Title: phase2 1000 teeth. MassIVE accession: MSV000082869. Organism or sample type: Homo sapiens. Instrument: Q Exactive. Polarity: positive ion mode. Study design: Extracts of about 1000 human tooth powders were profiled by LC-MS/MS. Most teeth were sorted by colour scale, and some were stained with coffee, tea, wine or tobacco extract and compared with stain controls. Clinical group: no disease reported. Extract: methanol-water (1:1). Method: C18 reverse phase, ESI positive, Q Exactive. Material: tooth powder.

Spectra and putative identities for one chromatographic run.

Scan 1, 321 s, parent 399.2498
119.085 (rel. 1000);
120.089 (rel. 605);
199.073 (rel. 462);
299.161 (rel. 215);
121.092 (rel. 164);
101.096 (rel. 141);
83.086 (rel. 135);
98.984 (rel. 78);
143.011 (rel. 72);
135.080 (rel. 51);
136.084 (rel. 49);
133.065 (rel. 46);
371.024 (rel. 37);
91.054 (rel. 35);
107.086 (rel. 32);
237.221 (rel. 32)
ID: C18H39O7P, seen as [M+H]+; assigned to Tri(butoxyethyl)phosphate, CCCCOCCOP(=O)(OCCOCCCC)OCCOCCCC.
Peak formulas, by exact mass: 299.161: C12H28O6P+ (loss of C6H12O); 199.073: C6H16O5P+; 143.011: C2H8O5P+; 135.080: C9H11O+; 133.065: C9H9O+; 119.085: C9H11+; 101.096: C6H13O+; 98.984: H4O4P+; 83.086: C6H11+
Structure candidates for C18H39O7P [M+H]+, most likely first: 0.92 Tri(butoxyethyl)phosphate, CCCCOCCOP(=O)(OCCOCCCC)OCCOCCCC; 0.08 something else

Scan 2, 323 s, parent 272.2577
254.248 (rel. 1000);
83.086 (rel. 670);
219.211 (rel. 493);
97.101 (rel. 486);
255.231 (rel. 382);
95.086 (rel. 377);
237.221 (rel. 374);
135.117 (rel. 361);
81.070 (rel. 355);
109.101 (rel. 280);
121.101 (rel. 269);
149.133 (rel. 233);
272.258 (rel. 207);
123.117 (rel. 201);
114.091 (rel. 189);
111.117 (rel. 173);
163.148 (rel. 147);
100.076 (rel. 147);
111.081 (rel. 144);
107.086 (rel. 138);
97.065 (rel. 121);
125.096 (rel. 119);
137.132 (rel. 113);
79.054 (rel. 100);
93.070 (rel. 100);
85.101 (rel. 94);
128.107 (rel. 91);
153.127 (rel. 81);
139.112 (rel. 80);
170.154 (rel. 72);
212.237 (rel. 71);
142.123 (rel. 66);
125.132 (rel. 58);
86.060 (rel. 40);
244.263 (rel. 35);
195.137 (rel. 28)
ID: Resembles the [M+H]+ spectrum of 16-hydroxypalmitic acid (O=C(O)CCCCCCCCCCCCCCCO, m/z 273.2424); the precursor differs by +HN -O. (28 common, 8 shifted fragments) Likely C16H33NO2, observed as [M+H]+. Reads as O replaced by NH (such as acid to amide). Treat the relationship as a lead only.
Peak formulas, by exact mass: 272.258: precursor; 255.231: C16H31O2+ (loss of NH3); 254.248: C16H32NO+ (loss of H2O); 237.221: C16H29O+ (loss of H2O + NH3); 219.211: C16H27+ (loss of 2 H2O + NH3); 170.154: C10H20NO+ (loss of C6H14O); 149.133: C11H17+ (loss of C5H17NO2); 142.123: C8H16NO+ (loss of C8H18O); 139.112: C9H15O+ (loss of C7H19NO); 137.132: C10H17+ (loss of C6H17NO2); 135.117: C10H15+ (loss of C6H19NO2); 128.107: C7H14NO+ (loss of C9H20O); 125.132: C9H17+ (loss of C7H17NO2); 125.096: C8H13O+ (loss of C8H21NO); 123.117: C9H15+ (loss of C7H19NO2); 121.101: C9H13+ (loss of C7H21NO2); 114.091: C6H12NO+ (loss of C10H22O); 111.117: C8H15+ (loss of C8H19NO2); 111.081: C7H11O+ (loss of C9H23NO); 109.101: C8H13+ (loss of C8H21NO2); 107.086: C8H11+ (loss of C8H23NO2); 100.076: C5H10NO+ (loss of C11H24O); 97.101: C7H13+ (loss of C9H21NO2); 97.065: C6H9O+ (loss of C10H25NO); 95.086: C7H11+ (loss of C9H23NO2); 93.070: C7H9+ (loss of C9H25NO2); 85.101: C6H13+ (loss of C10H21NO2); 83.086: C6H11+ (loss of C10H23NO2); 81.070: C6H9+ (loss of C10H25NO2); 79.054: C6H7+ (loss of C10H27NO2)

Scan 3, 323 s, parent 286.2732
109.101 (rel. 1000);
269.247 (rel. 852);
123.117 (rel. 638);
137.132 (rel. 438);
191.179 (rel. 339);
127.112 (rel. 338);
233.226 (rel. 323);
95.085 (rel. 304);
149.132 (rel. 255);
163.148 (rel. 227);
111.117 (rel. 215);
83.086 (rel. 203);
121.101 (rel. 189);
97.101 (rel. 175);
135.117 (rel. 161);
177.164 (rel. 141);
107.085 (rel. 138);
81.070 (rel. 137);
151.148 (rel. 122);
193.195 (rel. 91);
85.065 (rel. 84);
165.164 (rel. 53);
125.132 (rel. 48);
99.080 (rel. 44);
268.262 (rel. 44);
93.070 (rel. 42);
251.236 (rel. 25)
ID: Ion C17H36NO2+, likely [M+NH4]+ of C17H32O2; structure open.
Peak formulas, by exact mass: 269.247: C17H33O2+ (loss of NH3); 233.226: C17H29+ (loss of 2 H2O + NH3); 193.195: C14H25+ (loss of C3H11NO2); 191.179: C14H23+ (loss of C3H13NO2); 151.148: C11H19+ (loss of C6H17NO2); 149.132: C11H17+ (loss of C6H19NO2); 137.132: C10H17+ (loss of C7H19NO2); 135.117: C10H15+ (loss of C7H21NO2); 127.112: C8H15O+ (loss of C9H21NO); 125.132: C9H17+ (loss of C8H19NO2); 123.117: C9H15+ (loss of C8H21NO2); 121.101: C9H13+ (loss of C8H23NO2); 111.117: C8H15+ (loss of C9H21NO2); 109.101: C8H13+ (loss of C9H23NO2); 107.085: C8H11+ (loss of C9H25NO2); 99.080: C6H11O+ (loss of C11H25NO); 97.101: C7H13+ (loss of C10H23NO2); 95.085: C7H11+ (loss of C10H25NO2); 93.070: C7H9+ (loss of C10H27NO2); 85.065: C5H9O+; 83.086: C6H11+; 81.070: C6H9+

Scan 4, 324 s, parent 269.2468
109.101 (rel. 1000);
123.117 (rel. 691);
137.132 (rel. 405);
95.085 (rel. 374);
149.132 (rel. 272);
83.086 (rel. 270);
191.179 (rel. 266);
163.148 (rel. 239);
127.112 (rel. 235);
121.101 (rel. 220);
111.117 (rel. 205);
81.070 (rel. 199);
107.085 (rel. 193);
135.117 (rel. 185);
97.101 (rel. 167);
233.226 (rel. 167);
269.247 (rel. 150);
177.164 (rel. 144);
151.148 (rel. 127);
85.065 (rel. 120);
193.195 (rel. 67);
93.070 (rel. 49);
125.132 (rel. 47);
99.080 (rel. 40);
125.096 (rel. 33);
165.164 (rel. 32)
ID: The ion is C17H33O2+.
Peak formulas, by exact mass: 269.247: precursor; 233.226: C17H29+ (loss of 2 H2O); 193.195: C14H25+ (loss of C3H8O2); 191.179: C14H23+ (loss of C3H10O2); 151.148: C11H19+ (loss of C6H14O2); 137.132: C10H17+ (loss of C7H16O2); 135.117: C10H15+ (loss of C7H18O2); 127.112: C8H15O+ (loss of C9H18O); 125.132: C9H17+ (loss of C8H16O2); 123.117: C9H15+ (loss of C8H18O2); 121.101: C9H13+ (loss of C8H20O2); 111.117: C8H15+ (loss of C9H18O2); 109.101: C8H13+ (loss of C9H20O2); 107.085: C8H11+ (loss of C9H22O2); 99.080: C6H11O+ (loss of C11H22O); 97.101: C7H13+ (loss of C10H20O2); 95.085: C7H11+ (loss of C10H22O2); 93.070: C7H9+ (loss of C10H24O2); 85.065: C5H9O+ (loss of C12H24O); 83.086: C6H11+ (loss of C11H22O2); 81.070: C6H9+ (loss of C11H24O2)

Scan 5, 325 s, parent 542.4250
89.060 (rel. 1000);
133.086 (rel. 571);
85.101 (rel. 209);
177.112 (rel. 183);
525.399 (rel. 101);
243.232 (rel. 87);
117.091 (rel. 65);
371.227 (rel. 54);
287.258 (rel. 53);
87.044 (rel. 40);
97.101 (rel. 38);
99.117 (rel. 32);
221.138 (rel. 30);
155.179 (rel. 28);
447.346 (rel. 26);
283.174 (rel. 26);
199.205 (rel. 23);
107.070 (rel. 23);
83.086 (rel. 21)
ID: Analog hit: Polidocanol | CCCCCCCCCCCCOCCOCCOCCOCCOCCOCCOCCOCCOCCO | [M+NH4]+ | delta -58.0419 | -C3H6O. 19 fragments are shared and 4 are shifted. Ion C27H60NO9+, neutral C27H56O9. Treat the relationship as a lead only.
Peak formulas, by exact mass: 525.399: C27H57O9+ (loss of NH3); 371.227: C16H35O9+ (loss of C11H25N); 283.174: C12H27O7+; 243.232: C15H31O2+; 221.138: C10H21O5+; 199.205: C13H27O+; 177.112: C8H17O4+; 155.179: C11H23+; 133.086: C6H13O3+; 117.091: C6H13O2+; 107.070: C4H11O3+; 99.117: C7H15+; 97.101: C7H13+; 89.060: C4H9O2+; 87.044: C4H7O2+; 85.101: C6H13+; 83.086: C6H11+

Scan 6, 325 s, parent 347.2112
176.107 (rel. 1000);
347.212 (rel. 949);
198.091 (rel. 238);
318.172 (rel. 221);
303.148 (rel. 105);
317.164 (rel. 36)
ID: Ion C23H27N2O+, likely [M+H]+ of C23H26N2O; structure open.
Peak formulas, by exact mass: 347.212: precursor; 318.172: C21H22N2O+•; 303.148: C20H19N2O+ (loss of C3H8); 198.091: C13H12NO+ (loss of C10H15N); 176.107: C11H14NO+ (loss of C12H13N)

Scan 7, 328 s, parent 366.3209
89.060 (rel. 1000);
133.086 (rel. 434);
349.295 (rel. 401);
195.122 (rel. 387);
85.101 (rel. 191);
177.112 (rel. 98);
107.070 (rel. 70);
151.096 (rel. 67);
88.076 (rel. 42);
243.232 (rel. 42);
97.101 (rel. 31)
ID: Ion C19H44NO5+, likely [M+NH4]+ of C19H40O5; structure open. Likely class: Organooxygen compounds.
Peak formulas, by exact mass: 349.295: C19H41O5+ (loss of NH3); 195.122: C8H19O5+ (loss of C11H25N); 151.096: C6H15O4+; 107.070: C4H11O3+; 85.101: C6H13+
Structure candidates for C19H40O5 [M+NH4]+, most likely first: 0.49 2-[2-[2-(2-undecoxyethoxy)ethoxy]ethoxy]ethanol, CCCCCCCCCCCOCCOCCOCCOCCO; 0.51 something else

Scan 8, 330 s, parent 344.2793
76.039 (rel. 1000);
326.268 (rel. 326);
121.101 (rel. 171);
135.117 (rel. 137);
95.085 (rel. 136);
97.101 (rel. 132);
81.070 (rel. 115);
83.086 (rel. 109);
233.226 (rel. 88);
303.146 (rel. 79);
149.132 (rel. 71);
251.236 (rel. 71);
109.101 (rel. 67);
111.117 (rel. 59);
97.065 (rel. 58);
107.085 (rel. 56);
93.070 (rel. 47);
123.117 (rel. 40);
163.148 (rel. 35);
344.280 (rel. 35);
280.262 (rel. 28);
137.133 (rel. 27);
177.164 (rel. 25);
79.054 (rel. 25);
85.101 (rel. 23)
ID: The ion is C19H38NO4+. Likely class: Carboxylic acids and derivatives.
Peak formulas, by exact mass: 344.280: precursor; 326.268: C19H36NO3+ (loss of H2O); 251.236: C17H31O+ (loss of C2H7NO3); 233.226: C17H29+ (loss of C2H9NO4); 149.132: C11H17+ (loss of C8H21NO4); 135.117: C10H15+; 121.101: C9H13+; 111.117: C8H15+; 109.101: C8H13+; 107.085: C8H11+; 97.101: C7H13+; 97.065: C6H9O+; 95.085: C7H11+; 93.070: C7H9+; 83.086: C6H11+; 81.070: C6H9+; 76.039: C2H6NO2+

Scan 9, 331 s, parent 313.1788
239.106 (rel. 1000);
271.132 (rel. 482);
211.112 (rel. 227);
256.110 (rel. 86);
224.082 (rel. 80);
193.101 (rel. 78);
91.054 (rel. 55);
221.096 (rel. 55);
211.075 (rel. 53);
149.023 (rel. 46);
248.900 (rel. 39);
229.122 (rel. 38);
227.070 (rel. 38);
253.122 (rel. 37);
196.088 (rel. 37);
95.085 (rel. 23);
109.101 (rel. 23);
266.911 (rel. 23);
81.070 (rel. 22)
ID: The ion is C20H25O3+.
Peak formulas, by exact mass: 271.132: C17H19O3+ (loss of C3H6); 239.106: C16H15O2+ (loss of C4H10O); 211.112: C15H15O+ (loss of C5H10O2); 211.075: C14H11O2+ (loss of C6H14O); 193.101: C15H13+ (loss of C5H12O3); 149.023: C8H5O3+ (loss of C12H20); 91.054: C7H7+

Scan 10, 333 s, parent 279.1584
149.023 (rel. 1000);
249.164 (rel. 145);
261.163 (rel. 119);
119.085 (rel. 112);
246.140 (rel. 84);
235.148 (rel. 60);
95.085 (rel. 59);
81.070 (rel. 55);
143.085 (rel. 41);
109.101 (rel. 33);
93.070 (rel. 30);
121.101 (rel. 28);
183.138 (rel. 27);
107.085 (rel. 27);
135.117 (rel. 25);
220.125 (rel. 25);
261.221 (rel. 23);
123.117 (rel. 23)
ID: Ion C16H23O4+, likely [M+H]+ of C16H22O4; structure open. Likely class: Benzene and substituted derivatives.
Peak formulas, by exact mass: 149.023: C8H5O3+ (loss of C8H18O); 143.085: C11H11+ (loss of C5H12O4); 119.085: C9H11+ (loss of C7H12O4); 95.085: C7H11+ (loss of C9H12O4); 81.070: C6H9+ (loss of C10H14O4)
Structure candidates for C16H22O4 [M+H]+, most likely first: 0.07 Dibutyl phthalate, CCCCOC(=O)c1ccccc1C(=O)OCCCC; 0.04 Diisobutyl phthalate, CC(C)COC(=O)c1ccccc1C(=O)OCC(C)C; 0.03 Octyl hydrogen phthalate, CCCCCCCCOC(=O)c1ccccc1C(=O)O; 0.86 something else

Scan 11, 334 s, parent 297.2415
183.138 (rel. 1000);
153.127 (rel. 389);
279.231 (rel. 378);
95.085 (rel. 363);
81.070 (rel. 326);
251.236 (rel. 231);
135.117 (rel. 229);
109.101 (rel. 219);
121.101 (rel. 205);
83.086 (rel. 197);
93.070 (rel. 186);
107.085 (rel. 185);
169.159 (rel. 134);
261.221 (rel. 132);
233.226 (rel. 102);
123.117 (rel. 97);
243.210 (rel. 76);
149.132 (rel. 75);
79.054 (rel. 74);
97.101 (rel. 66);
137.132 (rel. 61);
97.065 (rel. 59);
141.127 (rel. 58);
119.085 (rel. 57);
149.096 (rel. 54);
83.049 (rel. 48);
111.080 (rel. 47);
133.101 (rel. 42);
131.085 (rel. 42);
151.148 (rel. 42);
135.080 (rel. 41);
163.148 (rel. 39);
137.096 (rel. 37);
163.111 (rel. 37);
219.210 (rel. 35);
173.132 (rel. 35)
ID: The ion is C18H33O3+.
Peak formulas, by exact mass: 279.231: C18H31O2+ (loss of H2O); 261.221: C18H29O+ (loss of 2 H2O); 251.236: C17H31O+ (loss of CH2O2); 243.210: C18H27+ (loss of 3 H2O); 233.226: C17H29+ (loss of CH2O2 + H2O); 183.138: C11H19O2+ (loss of C7H14O); 169.159: C11H21O+ (loss of C7H12O2); 153.127: C10H17O+ (loss of C8H16O2); 151.148: C11H19+ (loss of C7H14O3); 149.132: C11H17+ (loss of C7H16O3); 149.096: C10H13O+ (loss of C8H20O2); 141.127: C9H17O+ (loss of C9H16O2); 137.132: C10H17+ (loss of C8H16O3); 135.117: C10H15+ (loss of C8H18O3); 135.080: C9H11O+ (loss of C9H22O2); 133.101: C10H13+ (loss of C8H20O3); 131.085: C10H11+ (loss of C8H22O3); 123.117: C9H15+ (loss of C9H18O3); 121.101: C9H13+ (loss of C9H20O3); 119.085: C9H11+ (loss of C9H22O3); 111.080: C7H11O+ (loss of C11H22O2); 109.101: C8H13+ (loss of C10H20O3); 107.085: C8H11+ (loss of C10H22O3); 97.101: C7H13+; 97.065: C6H9O+; 95.085: C7H11+; 93.070: C7H9+; 83.086: C6H11+; 83.049: C5H7O+; 81.070: C6H9+; 79.054: C6H7+

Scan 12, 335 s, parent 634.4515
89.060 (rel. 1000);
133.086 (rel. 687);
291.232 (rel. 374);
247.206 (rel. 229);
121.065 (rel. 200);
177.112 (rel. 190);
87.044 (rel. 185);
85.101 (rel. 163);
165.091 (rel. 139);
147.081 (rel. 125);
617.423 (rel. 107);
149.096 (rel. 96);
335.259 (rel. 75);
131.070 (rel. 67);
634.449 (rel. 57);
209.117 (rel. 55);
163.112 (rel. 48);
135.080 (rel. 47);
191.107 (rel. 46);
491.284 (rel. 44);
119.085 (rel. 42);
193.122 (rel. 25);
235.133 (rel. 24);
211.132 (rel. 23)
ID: Neutral formula C33H60O10 ([M+NH4]+); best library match Nonoxynol-9, SMILES C(COCCOCCOCCOCCOc1ccc(CCCCCCCCC)cc1)OCCOCCOCCOCCO. Regioisomers cannot be ruled out by MS2. Belongs to Benzenoids > Phenol ethers.
Peak formulas, by exact mass: 634.449: precursor; 617.423: C33H61O10+ (loss of NH3); 491.284: C24H43O10+ (loss of C9H21N); 335.259: C21H35O3+; 291.232: C19H31O2+; 247.206: C17H27O+; 209.117: C12H17O3+; 193.122: C12H17O2+; 191.107: C12H15O2+; 177.112: C8H17O4+; 165.091: C10H13O2+; 163.112: C11H15O+; 149.096: C10H13O+; 147.081: C10H11O+; 135.080: C9H11O+; 133.086: C6H13O3+; 131.070: C6H11O3+; 121.065: C8H9O+; 119.085: C9H11+; 89.060: C4H9O2+; 87.044: C4H7O2+; 85.101: C6H13+

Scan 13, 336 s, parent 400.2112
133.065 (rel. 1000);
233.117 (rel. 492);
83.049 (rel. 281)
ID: Ion C23H30NO5+, likely [M+NH4]+ of C23H26O5; structure open. Likely class: Benzene and substituted derivatives.
Peak formulas, by exact mass: 233.117: C14H17O3+ (loss of C9H13NO2); 133.065: C9H9O+; 83.049: C5H7O+

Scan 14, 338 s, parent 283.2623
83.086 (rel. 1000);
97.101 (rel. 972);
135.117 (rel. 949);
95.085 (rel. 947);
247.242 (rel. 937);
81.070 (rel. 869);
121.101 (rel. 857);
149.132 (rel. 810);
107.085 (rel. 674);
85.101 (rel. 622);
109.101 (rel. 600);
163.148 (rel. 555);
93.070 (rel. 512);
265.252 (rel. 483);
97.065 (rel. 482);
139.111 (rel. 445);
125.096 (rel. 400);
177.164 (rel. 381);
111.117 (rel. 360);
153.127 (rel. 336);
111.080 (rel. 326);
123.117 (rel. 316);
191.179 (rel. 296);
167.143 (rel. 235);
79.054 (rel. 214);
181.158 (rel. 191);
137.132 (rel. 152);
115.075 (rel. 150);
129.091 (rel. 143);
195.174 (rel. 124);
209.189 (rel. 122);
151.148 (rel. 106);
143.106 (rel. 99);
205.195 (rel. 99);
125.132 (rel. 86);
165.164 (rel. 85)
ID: The ion is C18H35O2+.
Peak formulas, by exact mass: 265.252: C18H33O+ (loss of H2O); 247.242: C18H31+ (loss of 2 H2O); 209.189: C14H25O+ (loss of C4H10O); 205.195: C15H25+ (loss of C3H10O2); 195.174: C13H23O+ (loss of C5H12O); 181.158: C12H21O+ (loss of C6H14O); 167.143: C11H19O+ (loss of C7H16O); 165.164: C12H21+ (loss of C6H14O2); 153.127: C10H17O+ (loss of C8H18O); 151.148: C11H19+ (loss of C7H16O2); 149.132: C11H17+ (loss of C7H18O2); 143.106: C8H15O2+ (loss of C10H20); 139.111: C9H15O+ (loss of C9H20O); 137.132: C10H17+ (loss of C8H18O2); 135.117: C10H15+ (loss of C8H20O2); 129.091: C7H13O2+ (loss of C11H22); 125.132: C9H17+ (loss of C9H18O2); 125.096: C8H13O+ (loss of C10H22O); 123.117: C9H15+ (loss of C9H20O2); 121.101: C9H13+ (loss of C9H22O2); 115.075: C6H11O2+ (loss of C12H24); 111.117: C8H15+ (loss of C10H20O2); 111.080: C7H11O+ (loss of C11H24O); 109.101: C8H13+ (loss of C10H22O2); 107.085: C8H11+ (loss of C10H24O2); 97.101: C7H13+ (loss of C11H22O2); 97.065: C6H9O+ (loss of C12H26O); 95.085: C7H11+ (loss of C11H24O2); 93.070: C7H9+ (loss of C11H26O2); 85.101: C6H13+ (loss of C12H22O2); 83.086: C6H11+; 81.070: C6H9+; 79.054: C6H7+

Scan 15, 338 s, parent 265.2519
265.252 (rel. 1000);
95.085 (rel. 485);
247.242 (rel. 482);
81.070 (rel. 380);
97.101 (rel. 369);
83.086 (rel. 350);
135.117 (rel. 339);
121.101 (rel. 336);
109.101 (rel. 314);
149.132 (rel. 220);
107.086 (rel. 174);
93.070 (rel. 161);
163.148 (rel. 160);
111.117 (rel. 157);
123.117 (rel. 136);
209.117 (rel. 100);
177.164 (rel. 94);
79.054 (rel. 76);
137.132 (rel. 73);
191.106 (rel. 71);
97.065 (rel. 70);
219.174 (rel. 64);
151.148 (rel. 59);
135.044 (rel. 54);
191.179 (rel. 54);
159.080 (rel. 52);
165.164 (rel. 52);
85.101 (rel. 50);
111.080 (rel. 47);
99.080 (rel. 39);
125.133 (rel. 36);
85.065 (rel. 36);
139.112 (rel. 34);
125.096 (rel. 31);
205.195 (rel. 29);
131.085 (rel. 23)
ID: The ion is C18H33O+. Likely class: Fatty Acyls.
Peak formulas, by exact mass: 265.252: precursor; 247.242: C18H31+ (loss of H2O); 205.195: C15H25+ (loss of C3H8O); 191.179: C14H23+ (loss of C4H10O); 177.164: C13H21+ (loss of C5H12O); 165.164: C12H21+ (loss of C6H12O); 163.148: C12H19+ (loss of C6H14O); 151.148: C11H19+ (loss of C7H14O); 149.132: C11H17+ (loss of C7H16O); 139.112: C9H15O+ (loss of C9H18); 137.132: C10H17+ (loss of C8H16O); 135.117: C10H15+ (loss of C8H18O); 125.133: C9H17+ (loss of C9H16O); 125.096: C8H13O+ (loss of C10H20); 123.117: C9H15+ (loss of C9H18O); 121.101: C9H13+ (loss of C9H20O); 111.117: C8H15+ (loss of C10H18O); 111.080: C7H11O+ (loss of C11H22); 109.101: C8H13+ (loss of C10H20O); 107.086: C8H11+ (loss of C10H22O); 99.080: C6H11O+ (loss of C12H22); 97.101: C7H13+ (loss of C11H20O); 97.065: C6H9O+ (loss of C12H24); 95.085: C7H11+ (loss of C11H22O); 93.070: C7H9+ (loss of C11H24O); 85.101: C6H13+ (loss of C12H20O); 85.065: C5H9O+ (loss of C13H24); 83.086: C6H11+ (loss of C12H22O); 81.070: C6H9+ (loss of C12H24O); 79.054: C6H7+ (loss of C12H26O)

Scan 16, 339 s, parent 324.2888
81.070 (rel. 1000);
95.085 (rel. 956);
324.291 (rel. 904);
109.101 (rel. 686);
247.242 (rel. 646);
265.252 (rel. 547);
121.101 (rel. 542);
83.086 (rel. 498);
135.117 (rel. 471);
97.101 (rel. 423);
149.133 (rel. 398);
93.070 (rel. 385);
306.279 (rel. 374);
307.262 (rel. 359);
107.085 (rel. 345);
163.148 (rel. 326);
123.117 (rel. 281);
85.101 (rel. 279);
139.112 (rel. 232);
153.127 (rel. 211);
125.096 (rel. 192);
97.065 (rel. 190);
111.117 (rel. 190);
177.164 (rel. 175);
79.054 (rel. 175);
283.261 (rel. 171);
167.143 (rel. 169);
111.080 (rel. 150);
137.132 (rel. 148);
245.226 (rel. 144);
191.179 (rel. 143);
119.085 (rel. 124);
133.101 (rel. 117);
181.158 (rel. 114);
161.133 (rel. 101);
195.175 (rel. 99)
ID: The ion is C20H38NO2+.
Peak formulas, by exact mass: 324.291: precursor; 307.262: C20H35O2+ (loss of NH3); 306.279: C20H36NO+ (loss of H2O); 265.252: C18H33O+ (loss of C2H5NO); 247.242: C18H31+ (loss of C2H7NO2); 245.226: C18H29+ (loss of C2H9NO2); 195.175: C13H23O+ (loss of C7H15NO); 191.179: C14H23+ (loss of C6H15NO2); 181.158: C12H21O+ (loss of C8H17NO); 177.164: C13H21+ (loss of C7H17NO2); 167.143: C11H19O+ (loss of C9H19NO); 163.148: C12H19+ (loss of C8H19NO2); 161.133: C12H17+ (loss of C8H21NO2); 153.127: C10H17O+ (loss of C10H21NO); 149.133: C11H17+ (loss of C9H21NO2); 139.112: C9H15O+ (loss of C11H23NO); 137.132: C10H17+ (loss of C10H21NO2); 135.117: C10H15+ (loss of C10H23NO2); 133.101: C10H13+ (loss of C10H25NO2); 125.096: C8H13O+ (loss of C12H25NO); 123.117: C9H15+; 121.101: C9H13+; 119.085: C9H11+; 111.117: C8H15+; 111.080: C7H11O+; 109.101: C8H13+; 107.085: C8H11+; 97.101: C7H13+; 97.065: C6H9O+; 95.085: C7H11+; 93.070: C7H9+; 85.101: C6H13+; 83.086: C6H11+; 81.070: C6H9+; 79.054: C6H7+

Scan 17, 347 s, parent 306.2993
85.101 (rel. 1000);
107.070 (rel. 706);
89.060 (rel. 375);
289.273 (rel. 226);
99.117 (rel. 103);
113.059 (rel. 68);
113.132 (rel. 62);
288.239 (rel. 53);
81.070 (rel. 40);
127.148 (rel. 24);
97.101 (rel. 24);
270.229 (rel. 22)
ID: Ion C17H40NO3+, likely [M+NH4]+ of C17H36O3; structure open. Likely class: Organooxygen compounds.
Peak formulas, by exact mass: 289.273: C17H37O3+ (loss of NH3); 113.132: C8H17+ (loss of C9H23NO3); 107.070: C4H11O3+ (loss of C13H29N); 99.117: C7H15+; 85.101: C6H13+; 81.070: C6H9+
Structure candidates for C17H36O3 [M+NH4]+, most likely first: 0.16 2-(2-tridecoxyethoxy)ethanol, CCCCCCCCCCCCCOCCOCCO; 0.08 2-[2-(11-methyldodecoxy)ethoxy]ethanol, CC(C)CCCCCCCCCCOCCOCCO; 0.03 CCC(C)CCCCCCCCCOCCOCCO (in silico); 0.73 something else

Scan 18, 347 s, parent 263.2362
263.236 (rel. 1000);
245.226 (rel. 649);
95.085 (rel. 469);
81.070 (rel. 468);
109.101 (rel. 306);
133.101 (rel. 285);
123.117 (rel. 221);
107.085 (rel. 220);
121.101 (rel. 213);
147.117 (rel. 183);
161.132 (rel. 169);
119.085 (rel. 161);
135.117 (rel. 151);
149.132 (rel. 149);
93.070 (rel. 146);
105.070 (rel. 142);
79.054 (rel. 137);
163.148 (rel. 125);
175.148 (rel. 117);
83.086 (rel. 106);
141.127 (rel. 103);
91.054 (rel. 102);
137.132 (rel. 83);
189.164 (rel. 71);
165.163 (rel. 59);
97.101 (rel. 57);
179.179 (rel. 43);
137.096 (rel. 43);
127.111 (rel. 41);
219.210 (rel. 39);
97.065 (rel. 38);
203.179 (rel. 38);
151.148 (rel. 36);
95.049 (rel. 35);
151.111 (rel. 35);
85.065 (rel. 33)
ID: The ion is C18H31O+. Likely class: Fatty Acyls.
Peak formulas, by exact mass: 263.236: precursor; 245.226: C18H29+ (loss of H2O); 219.210: C16H27+ (loss of C2H4O); 203.179: C15H23+ (loss of C3H8O); 189.164: C14H21+ (loss of C4H10O); 179.179: C13H23+ (loss of C5H8O); 175.148: C13H19+ (loss of C5H12O); 165.163: C12H21+ (loss of C6H10O); 163.148: C12H19+ (loss of C6H12O); 161.132: C12H17+ (loss of C6H14O); 151.148: C11H19+ (loss of C7H12O); 151.111: C10H15O+ (loss of C8H16); 149.132: C11H17+ (loss of C7H14O); 147.117: C11H15+ (loss of C7H16O); 141.127: C9H17O+ (loss of C9H14); 137.132: C10H17+ (loss of C8H14O); 137.096: C9H13O+ (loss of C9H18); 135.117: C10H15+ (loss of C8H16O); 133.101: C10H13+ (loss of C8H18O); 127.111: C8H15O+ (loss of C10H16); 123.117: C9H15+ (loss of C9H16O); 121.101: C9H13+ (loss of C9H18O); 119.085: C9H11+ (loss of C9H20O); 109.101: C8H13+ (loss of C10H18O); 107.085: C8H11+ (loss of C10H20O); 105.070: C8H9+ (loss of C10H22O); 97.101: C7H13+ (loss of C11H18O); 97.065: C6H9O+ (loss of C12H22); 95.085: C7H11+ (loss of C11H20O); 95.049: C6H7O+ (loss of C12H24); 93.070: C7H9+ (loss of C11H22O); 91.054: C7H7+ (loss of C11H24O); 85.065: C5H9O+ (loss of C13H22); 83.086: C6H11+ (loss of C12H20O); 81.070: C6H9+ (loss of C12H22O); 79.054: C6H7+ (loss of C12H24O)
